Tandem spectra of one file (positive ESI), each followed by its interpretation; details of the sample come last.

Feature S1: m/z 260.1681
50-100%: 113.0600 [C6H9O2+] 260.1682 [precursor]
20-50%: 55.0184 [C3H3O+] 156.1749 [C10H22N+] 243.1416 [C13H23O2S+ (NH3 lost)]
5-20%: 67.0546 [C5H7+] 69.0702 [C5H9+] 76.0219 [C2H6NS+] 81.0702 [C6H9+] 83.0858 [C6H11+] 87.0265 [C4H7S+] 90.9768 95.0857 [C7H11+] 101.0422 [C5H9S+] 114.0635 214.1629 [C12H24NS+ (CH2O2 lost)] 244.1447
Annotation?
C13H26NO2S+; most likely C13H25NO2S as [M+H]+. No structure assigned. tR 4.1 min.
Ranked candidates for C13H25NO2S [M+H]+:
  0.43 2-nonyl-1,3-thiazolidine-4-carboxylic acid, CCCCCCCCCC1NC(C(=O)O)CS1
  0.57 not listed

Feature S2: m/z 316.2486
50-100%: 85.0285 [C4H5O2+]
20-50%: 316.2485 [precursor]
5-20%: 60.0812 [C3H10N+] 257.1751 [C14H25O4+ (C3H9N lost)]
Identity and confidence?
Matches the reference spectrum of CAR 10:0: C17H33NO4, ion [M+H]+. tR 4.1 min.

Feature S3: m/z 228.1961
50-100%: 95.0857 [C7H11+] 109.1015 [C8H13+] 175.1486 [C13H19+ (2 H2O + NH3 lost)]
20-50%: 55.0548 [C4H7+] 67.0547 [C5H7+] 81.0701 [C6H9+] 83.0857 [C6H11+] 97.1014 [C7H13+] 133.1016 [C10H13+ (C3H13NO2 lost)] 147.1173 [C11H15+ (C2H11NO2 lost)] 163.9652 193.1595 [C13H21O+ (H2O + NH3 lost)]
5-20%: 69.0703 [C5H9+] 85.0649 [C5H9O+] 93.0700 [C7H9+] 97.0651 [C6H9O+] 105.0701 [C8H9+] 107.0857 [C8H11+] 111.0808 [C7H11O+] 116.9522 117.9597 118.9677 119.0859 [C9H11+] 121.1016 [C9H13+] 123.0809 [C8H11O+] 123.1171 [C9H15+] 134.9627 135.1173 [C10H15+ (C3H11NO2 lost)] 137.0968 141.9837 145.9547 151.1485 [C11H19+ (C2H7NO2 lost)] 163.9403 176.1518 211.1698 [C13H23O2+ (NH3 lost)] 228.1959 [precursor]
What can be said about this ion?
The ion is C13H26NO2+. tR 4.1 min.

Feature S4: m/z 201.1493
50-100%: 123.1173 [C9H15+ (C2H6O3 lost)]
20-50%: 81.0701 [C6H9+] 83.0857 [C6H11+] 114.0553 133.1017 [C10H13+ (CH8O3 lost)] 187.1336 [C10H19O3+ (CH2 lost)]
5-20%: 55.0548 [C4H7+] 67.0546 [C5H7+] 69.0703 [C5H9+] 86.0966 91.0544 [C7H7+] 93.0703 [C7H9+] 95.0856 [C7H11+] 105.0705 [C8H9+ (C3H12O3 lost)] 107.0857 [C8H11+ (C3H10O3 lost)] 109.1015 [C8H13+ (C3H8O3 lost)] 111.0808 [C7H11O+ (C4H10O2 lost)] 128.1438 131.9748 149.0967 [C10H13O+ (CH8O2 lost)] 151.1121 [C10H15O+ (CH6O2 lost)] 155.9753 160.0609 169.1230 [C10H17O2+ (CH4O lost)]
0-5%: 59.0497 [C3H7O+] 72.0446 119.0861 [C9H11+ (C2H10O3 lost)] 121.1013 [C9H13+ (C2H8O3 lost)] 124.1209 135.0033 156.1021 167.1068 [C10H15O2+ (CH6O lost)] 177.9801 196.1814
Best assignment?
C11H21O3+; most likely C11H20O3 as [M+H]+. No structure assigned. tR 4.1 min.
Ranked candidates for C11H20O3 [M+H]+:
  0.43 Methyl 9-oxodecanoate, COC(=O)CCCCCCCC(C)=O
  0.05 methyl (2S,4S,6R)-2,4,6-trimethyl-7-oxoheptanoate, COC(=O)C(C)CC(C)CC(C)C=O
  0.52 not listed

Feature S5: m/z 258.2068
50-100%: 113.0599 [C6H9O2+]
20-50%: 55.0184 [C3H3O+] 240.1960 [C14H26NO2+ (H2O lost)]
5-20%: 81.0700 [C6H9+] 95.0855 [C7H11+] 107.0855 [C8H11+] 121.1015 [C9H13+] 167.1070 223.1689 [C14H23O2+ (H2O + NH3 lost)] 228.1956 [C13H26NO2+ (CH2O lost)]
0-5%: 67.0546 [C5H7+] 69.0702 [C5H9+] 80.9480 85.0648 [C5H9O+] 93.0700 [C7H9+] 135.1175 [C10H15+]
What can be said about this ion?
The ion is C14H28NO3+. tR 4.0 min.

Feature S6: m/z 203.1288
50-100%: 83.0857 [C6H11+] 111.0807 [C7H11O+ (C3H8O3 lost)] 189.1126 [C9H17O4+ (CH2 lost)]
20-50%: 60.0449 84.0445 126.0554 138.0554 139.0757 [C8H11O2+ (C2H8O2 lost)] 157.0861 [C8H13O3+ (C2H6O lost)]
5-20%: 55.0183 [C3H3O+] 55.0548 [C4H7+] 67.0546 [C5H7+] 69.0702 [C5H9+] 77.9925 93.0263 96.0447 112.0840 129.0914 [C7H13O2+ (C3H6O2 lost)] 143.1070 [C8H15O2+ (C2H4O2 lost)] 144.0658 148.1218 179.0189 203.1296 [precursor]
0-5%: 63.9837 75.9739 84.9599 93.0699 [C7H9+] 97.0287 [C5H5O2+] 97.1011 [C7H13+]
Best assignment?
C10H19O4+; most likely C10H18O4 as [M+H]+. No structure assigned. tR 4.0 min.
Ranked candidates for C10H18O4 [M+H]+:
  0.07 Dimethyl suberate, COC(=O)CCCCCCC(=O)OC
  0.03 Sebacic acid, O=C(O)CCCCCCCCC(=O)O
  0.90 not listed

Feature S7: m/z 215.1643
50-100%: 80.9481 81.0701 [C6H9+] 95.0856 [C7H11+] 215.1645 [precursor]
20-50%: 69.0702 [C5H9+] 83.0858 [C6H11+] 109.1014 [C8H13+] 151.1484 [C11H19+ (CH2O2 + H2O lost)] 151.9409
5-20%: 55.0548 [C4H7+] 58.0656 67.0547 [C5H7+] 71.0496 [C4H7O+] 72.0811 74.0968 85.0649 [C5H9O+] 90.9768 92.9497 93.0701 [C7H9+] 97.0650 [C6H9O+] 102.0551 105.0702 [C8H9+] 107.0856 [C8H11+] 113.0962 [C7H13O+] 116.0019 116.0529 121.1016 [C9H13+ (C3H10O3 lost)] 131.0958 133.1014 [C10H13+ (C2H10O3 lost)] 135.1173 [C10H15+ (C2H8O3 lost)] 151.1119 [C10H15O+ (C2H8O2 lost)] 161.1326 [C12H17+ (3 H2O lost)] 169.9892 170.1174 189.0873 199.1700
What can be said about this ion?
C12H23O3+; most likely C12H22O3 as [M+H]+. No structure assigned. tR 4.0 min.
Ranked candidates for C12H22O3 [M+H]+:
  0.10 11-Oxododecanoic acid, CC(=O)CCCCCCCCCC(=O)O
  0.90 not listed

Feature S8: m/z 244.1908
50-100%: 173.1327 [C13H17+ (H9NO3 lost)] 209.1542 [C13H21O2+ (H2O + NH3 lost)]
20-50%: 133.1017 [C10H13+] 191.1436 [C13H19O+ (2 H2O + NH3 lost)] 227.1643 [C13H23O3+ (NH3 lost)]
5-20%: 67.0546 [C5H7+] 80.9478 81.0700 [C6H9+] 82.9450 84.0447 95.0492 [C6H7O+] 95.0858 [C7H11+] 99.0804 [C6H11O+] 121.1012 [C9H13+] 125.0967 [C8H13O+] 127.0755 [C7H11O2+] 131.0858 [C10H11+] 149.0965 [C10H13O+ (C3H13NO2 lost)] 149.1329 [C11H17+ (C2H9NO3 lost)] 174.1361 210.1576 226.2161
0-5%: 62.0376 70.0653 83.0857 [C6H11+] 96.9268 109.0653 [C7H9O+] 109.1016 [C8H13+] 118.0632 126.0354 130.1356 166.2029
Identity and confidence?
C13H26NO3+; most likely C13H22O3 as [M+NH4]+. No structure assigned. tR 4.0 min.
Ranked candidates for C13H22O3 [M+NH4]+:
  0.28 tridecane-2,7,12-trione, CC(=O)CCCCC(=O)CCCCC(C)=O
  0.72 not listed

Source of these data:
Organism: Mus musculus
Instrument: Q Exactive
Time: 10 weeks
Material: blood plasma
Study: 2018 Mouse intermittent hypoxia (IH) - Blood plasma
